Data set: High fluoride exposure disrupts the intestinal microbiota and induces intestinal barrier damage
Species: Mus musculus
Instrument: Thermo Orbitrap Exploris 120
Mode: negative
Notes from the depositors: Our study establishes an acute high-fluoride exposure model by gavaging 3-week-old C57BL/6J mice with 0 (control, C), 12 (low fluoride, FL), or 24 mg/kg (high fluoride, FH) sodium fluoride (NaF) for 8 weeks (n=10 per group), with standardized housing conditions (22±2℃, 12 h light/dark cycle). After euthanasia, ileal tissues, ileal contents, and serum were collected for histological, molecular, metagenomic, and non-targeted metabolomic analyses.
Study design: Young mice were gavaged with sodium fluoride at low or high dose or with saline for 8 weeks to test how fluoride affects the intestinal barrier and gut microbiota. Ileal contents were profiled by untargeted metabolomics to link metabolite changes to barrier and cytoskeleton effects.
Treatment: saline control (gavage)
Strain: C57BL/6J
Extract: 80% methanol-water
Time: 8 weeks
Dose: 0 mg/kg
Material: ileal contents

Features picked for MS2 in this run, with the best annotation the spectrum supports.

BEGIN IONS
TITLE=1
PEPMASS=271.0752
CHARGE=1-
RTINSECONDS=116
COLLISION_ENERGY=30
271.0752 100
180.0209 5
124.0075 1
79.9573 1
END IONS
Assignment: Likely formula C11H16N2O4S ([M-H]-, ion C11H15N2O4S-). Class: Carboxylic acids and derivatives. Confidence 1.00.
Chance of each structure for C11H16N2O4S [M-H]-: 23% NC(Cc1ccccc1)C(=O)NCCS(=O)(=O)O (in silico); 77% other
Peak assignments: 271.0752 = C11H15N2O4S- precursor; 124.0075 = C2H6NO3S- (C9H9NO lost)

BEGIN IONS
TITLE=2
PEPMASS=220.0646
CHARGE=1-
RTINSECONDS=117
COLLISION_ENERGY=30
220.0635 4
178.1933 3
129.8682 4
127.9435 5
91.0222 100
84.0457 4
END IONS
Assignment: Composition C8H14NO4S-; not identified further. Class: Carboxylic acids and derivatives. Confidence 1.00.
Peak assignments: 220.0635 = C8H14NO4S- precursor; 91.0222 = C3H7OS- (C5H7NO3 lost); 84.0457 = C4H6NO- (C4H8O3S lost)

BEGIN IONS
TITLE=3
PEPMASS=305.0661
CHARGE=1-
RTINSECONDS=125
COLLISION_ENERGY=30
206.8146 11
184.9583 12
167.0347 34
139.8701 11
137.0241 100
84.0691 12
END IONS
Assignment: Composition C15H13O7-; not identified further. Confidence 0.91.
Peak assignments: 167.0347 = C8H7O4- (C7H6O3 lost); 137.0241 = C7H5O3- (C8H8O4 lost)

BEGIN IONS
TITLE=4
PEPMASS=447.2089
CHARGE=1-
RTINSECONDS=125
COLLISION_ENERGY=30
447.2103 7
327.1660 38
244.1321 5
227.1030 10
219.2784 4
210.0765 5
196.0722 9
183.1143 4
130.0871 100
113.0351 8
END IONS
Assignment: Likely formula C18H32N4O9 ([M-H]-, ion C18H31N4O9-). Confidence 0.99.
Chance of each structure for C18H32N4O9 [M-H]-: 9% CC(=O)NC1C(NC(=O)CC(N)C(=O)NC(CC(C)C)C(=O)O)OC(CO)C(O)C1O (in silico); 4% CCC(C)C(NC(=O)C(N)CC(=O)NC1OC(CO)C(O)C(O)C1NC(C)=O)C(=O)O (in silico); 87% other
Peak assignments: 447.2103 = C18H31N4O9- precursor; 227.1030 = C10H15N2O4-; 210.0765 = C10H12NO4-; 196.0722 = C8H10N3O3-; 183.1143 = C9H15N2O2-; 130.0871 = C6H12NO2-; 113.0351 = C4H5N2O2-

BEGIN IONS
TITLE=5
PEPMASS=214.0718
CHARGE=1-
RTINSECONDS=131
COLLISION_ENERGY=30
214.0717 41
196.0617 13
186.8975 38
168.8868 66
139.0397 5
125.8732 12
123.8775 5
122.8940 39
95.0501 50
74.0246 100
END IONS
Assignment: Likely formula C9H13NO5 ([M-H]-, ion C9H12NO5-). Class: Carboxylic acids and derivatives. Confidence 0.99.
Peak assignments: 214.0717 = C9H12NO5- precursor; 196.0617 = C9H10NO4- (H2O lost); 139.0397 = C7H7O3- (C2H5NO2 lost); 95.0501 = C6H7O- (C3H5NO4 lost); 74.0246 = C2H4NO2- (C7H8O3 lost)

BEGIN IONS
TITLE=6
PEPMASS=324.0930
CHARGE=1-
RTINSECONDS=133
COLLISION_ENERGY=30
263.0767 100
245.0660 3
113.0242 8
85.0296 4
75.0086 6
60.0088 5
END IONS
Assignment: Best ion formula, uncertain: C11H18NO10-. Confidence 0.56.
Peak assignments: 263.0767 = C10H15O8- (CH3NO2 lost); 113.0242 = C5H5O3-; 75.0086 = C2H3O3-; 60.0088 = CH2NO2-

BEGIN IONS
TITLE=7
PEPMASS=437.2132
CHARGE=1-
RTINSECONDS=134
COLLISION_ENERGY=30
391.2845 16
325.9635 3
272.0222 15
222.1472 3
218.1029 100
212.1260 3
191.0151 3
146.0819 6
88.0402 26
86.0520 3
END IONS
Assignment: Composition C18H33N2O10-; not identified further. Confidence 0.99.
Peak assignments: 218.1029 = C9H16NO5-; 146.0819 = C6H12NO3-; 88.0402 = C3H6NO2-

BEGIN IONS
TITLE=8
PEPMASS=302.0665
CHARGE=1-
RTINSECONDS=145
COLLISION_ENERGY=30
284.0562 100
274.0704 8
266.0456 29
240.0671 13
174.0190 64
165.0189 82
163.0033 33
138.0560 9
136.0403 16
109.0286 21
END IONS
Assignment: Likely formula C15H13NO6 ([M-H]-, ion C15H12NO6-). Confidence 0.97.
Peak assignments: 284.0562 = C15H10NO5- (H2O lost); 266.0456 = C15H8NO4- (2 H2O lost); 240.0671 = C14H10NO3- (CH2O3 lost); 165.0189 = C8H5O4- (C7H7NO2 lost); 138.0560 = C7H8NO2- (C8H4O4 lost); 136.0403 = C7H6NO2- (C8H6O4 lost); 109.0286 = C6H5O2- (C9H7NO4 lost)

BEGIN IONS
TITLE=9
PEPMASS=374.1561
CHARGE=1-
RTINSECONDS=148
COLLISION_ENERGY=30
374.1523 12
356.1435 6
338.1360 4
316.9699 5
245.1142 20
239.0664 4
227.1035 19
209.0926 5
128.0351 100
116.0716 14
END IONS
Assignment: Composition C15H24N3O8-; not identified further. Class: Carboxylic acids and derivatives. Confidence 1.00.
Peak assignments: 374.1523 = C15H24N3O8- precursor; 338.1360 = C15H20N3O6- (2 H2O lost); 245.1142 = C10H17N2O5- (C5H7NO3 lost); 239.0664 = C10H11N2O5- (C5H13NO3 lost); 227.1035 = C10H15N2O4- (C5H9NO4 lost); 209.0926 = C10H13N2O3- (C5H11NO5 lost); 128.0351 = C5H6NO3-; 116.0716 = C5H10NO2-

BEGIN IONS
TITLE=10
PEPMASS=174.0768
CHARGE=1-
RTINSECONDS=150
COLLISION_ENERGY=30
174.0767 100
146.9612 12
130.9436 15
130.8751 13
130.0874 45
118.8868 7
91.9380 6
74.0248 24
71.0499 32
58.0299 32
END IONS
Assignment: Likely formula C7H13NO4 ([M-H]-, ion C7H12NO4-). Class: Carboxylic acids and derivatives. Confidence 0.99.
Chance of each structure for C7H13NO4 [M-H]-: 30% 2-aminoheptanedioic acid, NC(CCCCC(=O)O)C(=O)O; 70% other
Peak assignments: 174.0767 = C7H12NO4- precursor; 130.0874 = C6H12NO2- (CO2 lost); 74.0248 = C2H4NO2- (C5H8O2 lost); 71.0499 = C4H7O- (C3H5NO3 lost); 58.0299 = C2H4NO- (C5H8O3 lost)

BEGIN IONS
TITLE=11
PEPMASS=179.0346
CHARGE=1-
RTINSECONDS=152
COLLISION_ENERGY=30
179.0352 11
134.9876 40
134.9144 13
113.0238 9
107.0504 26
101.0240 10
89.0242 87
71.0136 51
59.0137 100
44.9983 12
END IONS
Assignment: Composition C9H7O4-; not identified further. Confidence 1.00.
Peak assignments: 179.0352 = C9H7O4- precursor; 113.0238 = C5H5O3- (C4H2O lost); 107.0504 = C7H7O- (C2O3 lost); 71.0136 = C3H3O2- (C6H4O2 lost); 59.0137 = C2H3O2- (C7H4O2 lost); 44.9983 = CHO2- (C8H6O2 lost)

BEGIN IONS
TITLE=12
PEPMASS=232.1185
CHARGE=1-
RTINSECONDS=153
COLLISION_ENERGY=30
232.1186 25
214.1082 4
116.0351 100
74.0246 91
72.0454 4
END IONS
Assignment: Composition C10H18NO5-; not identified further. Class: Carboxylic acids and derivatives. Confidence 1.00.
Peak assignments: 232.1186 = C10H18NO5- precursor; 214.1082 = C10H16NO4- (H2O lost); 116.0351 = C4H6NO3- (C6H12O2 lost); 74.0246 = C2H4NO2- (C8H14O3 lost); 72.0454 = C3H6NO- (C7H12O4 lost)

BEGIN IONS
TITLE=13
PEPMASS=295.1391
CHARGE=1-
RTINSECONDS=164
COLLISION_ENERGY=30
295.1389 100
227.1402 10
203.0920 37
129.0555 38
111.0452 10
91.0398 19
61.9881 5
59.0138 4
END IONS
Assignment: Best ion formula, uncertain: C12H23O8-. Confidence 0.78.
Peak assignments: 295.1389 = C12H23O8- precursor; 203.0920 = C9H15O5- (C3H8O3 lost); 129.0555 = C6H9O3- (C6H14O5 lost); 111.0452 = C6H7O2- (C6H16O6 lost); 91.0398 = C3H7O3-; 59.0138 = C2H3O2-

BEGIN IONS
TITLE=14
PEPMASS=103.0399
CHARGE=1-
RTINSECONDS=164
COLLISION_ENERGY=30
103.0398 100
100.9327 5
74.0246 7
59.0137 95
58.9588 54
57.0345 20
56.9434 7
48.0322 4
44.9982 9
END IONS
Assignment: Composition C4H7O3-; not identified further. Confidence 1.00.
Peak assignments: 103.0398 = C4H7O3- precursor; 59.0137 = C2H3O2- (C2H4O lost); 57.0345 = C3H5O- (CH2O2 lost); 44.9982 = CHO2- (C3H6O lost)

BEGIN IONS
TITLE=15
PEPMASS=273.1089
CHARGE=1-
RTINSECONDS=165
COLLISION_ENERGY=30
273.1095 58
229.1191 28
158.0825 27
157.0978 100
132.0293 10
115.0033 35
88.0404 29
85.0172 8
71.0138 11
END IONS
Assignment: Composition C11H17N2O6-; not identified further. Confidence 1.00.
Peak assignments: 273.1095 = C11H17N2O6- precursor; 229.1191 = C10H17N2O4- (CO2 lost); 158.0825 = C7H12NO3- (C4H5NO3 lost); 157.0978 = C7H13N2O2- (C4H4O4 lost); 132.0293 = C4H6NO4- (C7H11NO2 lost); 115.0033 = C4H3O4- (C7H14N2O2 lost); 88.0404 = C3H6NO2- (C8H11NO4 lost); 71.0138 = C3H3O2-

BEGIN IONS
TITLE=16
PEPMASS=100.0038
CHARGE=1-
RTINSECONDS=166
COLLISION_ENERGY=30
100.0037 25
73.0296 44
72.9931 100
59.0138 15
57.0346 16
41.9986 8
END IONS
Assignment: Likely formula C3H3NO3 ([M-H]-, ion C3H2NO3-). Confidence 0.99.
Chance of each structure for C3H3NO3 [M-H]-: 15% 2-cyano-2-hydroxyacetic acid, N#CC(O)C(=O)O (in silico); 5% [C-]#[N+]C(O)C(=O)O (in silico); 80% other
Peak assignments: 100.0037 = C3H2NO3- precursor; 72.9931 = C2HO3- (HCN lost); 41.9986 = CNO- (C2H2O2 lost)

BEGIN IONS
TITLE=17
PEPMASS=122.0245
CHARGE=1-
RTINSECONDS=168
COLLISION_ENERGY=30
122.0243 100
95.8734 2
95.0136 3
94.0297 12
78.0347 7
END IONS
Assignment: Likely formula C6H5NO2 ([M-H]-, ion C6H4NO2-). Confidence 0.99.
Chance of each structure for C6H5NO2 [M-H]-: 18% O=C1C=CC(=NO)C=C1; 9% 2-hydroxy-4-iminocyclohexa-2,5-dien-1-one, N=C1C=CC(=O)C(O)=C1; 6% nicotinic acid, O=C(O)c1cccnc1; 3% 5-iminocyclohex-2-ene-1,4-dione, N=C1CC(=O)C=CC1=O; 64% other
Peak assignments: 122.0243 = C6H4NO2- precursor; 95.0136 = C5H3O2- (HCN lost); 94.0297 = C5H4NO- (CO lost); 78.0347 = C5H4N- (CO2 lost)

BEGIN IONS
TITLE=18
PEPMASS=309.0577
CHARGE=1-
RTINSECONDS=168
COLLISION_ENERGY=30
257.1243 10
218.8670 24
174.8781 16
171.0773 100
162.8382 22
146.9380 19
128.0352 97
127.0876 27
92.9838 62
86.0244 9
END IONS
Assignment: Likely formula C10H18N2O5S2 ([M-H]-, ion C10H17N2O5S2-). Class: Carboxylic acids and derivatives. Confidence 0.95.
Chance of each structure for C10H18N2O5S2 [M-H]-: 16% CSCSCC(NC(=O)CCC(N)C(=O)O)C(=O)O (in silico); 4% CCSSCC(NC(=O)CCC(N)C(=O)O)C(=O)O (in silico); 80% other
Peak assignments: 171.0773 = C7H11N2O3- (C3H6O2S2 lost); 128.0352 = C5H6NO3- (C5H11NO2S2 lost); 127.0876 = C6H11N2O- (C4H6O4S2 lost); 92.9838 = C2H5S2-; 86.0244 = C3H4NO2-

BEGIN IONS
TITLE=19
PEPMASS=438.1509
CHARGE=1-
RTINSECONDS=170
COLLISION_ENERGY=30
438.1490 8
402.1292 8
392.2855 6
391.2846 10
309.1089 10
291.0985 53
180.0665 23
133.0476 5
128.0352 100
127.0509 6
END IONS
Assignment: Likely formula C19H25N3O9 ([M-H]-, ion C19H24N3O9-). Confidence 0.98.
Chance of each structure for C19H25N3O9 [M-H]-: 9% Glu-Glu-Tyr, NC(CCC(=O)O)C(=O)NC(CCC(=O)O)C(=O)NC(Cc1ccc(O)cc1)C(=O)O; 3% NC(CCC(=O)NC(CCC(=O)O)C(=O)NC(Cc1ccc(O)cc1)C(=O)O)C(=O)O (in silico); 88% other
Peak assignments: 438.1490 = C19H24N3O9- precursor; 402.1292 = C19H20N3O7- (2 H2O lost); 309.1089 = C14H17N2O6- (C5H7NO3 lost); 291.0985 = C14H15N2O5- (C5H9NO4 lost); 180.0665 = C9H10NO3-; 128.0352 = C5H6NO3-; 127.0509 = C5H7N2O2-

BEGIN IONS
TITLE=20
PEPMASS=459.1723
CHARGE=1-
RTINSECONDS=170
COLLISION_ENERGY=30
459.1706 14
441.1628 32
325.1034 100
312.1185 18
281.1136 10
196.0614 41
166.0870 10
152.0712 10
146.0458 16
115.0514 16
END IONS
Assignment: Likely formula C18H28N4O10 ([M-H]-, ion C18H27N4O10-). Class: Polypeptides. Confidence 0.98.
Chance of each structure for C18H28N4O10 [M-H]-: 44% CC(=O)NCC(=O)NC(CC(=O)O)C(=O)NC(C(=O)NC(CCC(=O)O)C(=O)O)C(C)C; 56% other
Peak assignments: 459.1706 = C18H27N4O10- precursor; 441.1628 = C18H25N4O9- (H2O lost); 325.1034 = C14H17N2O7- (C4H10N2O3 lost); 281.1136 = C13H17N2O5- (C5H10N2O5 lost); 196.0614 = C9H10NO4-; 166.0870 = C9H12NO2-; 152.0712 = C8H10NO2-; 146.0458 = C5H8NO4-; 115.0514 = C4H7N2O2-
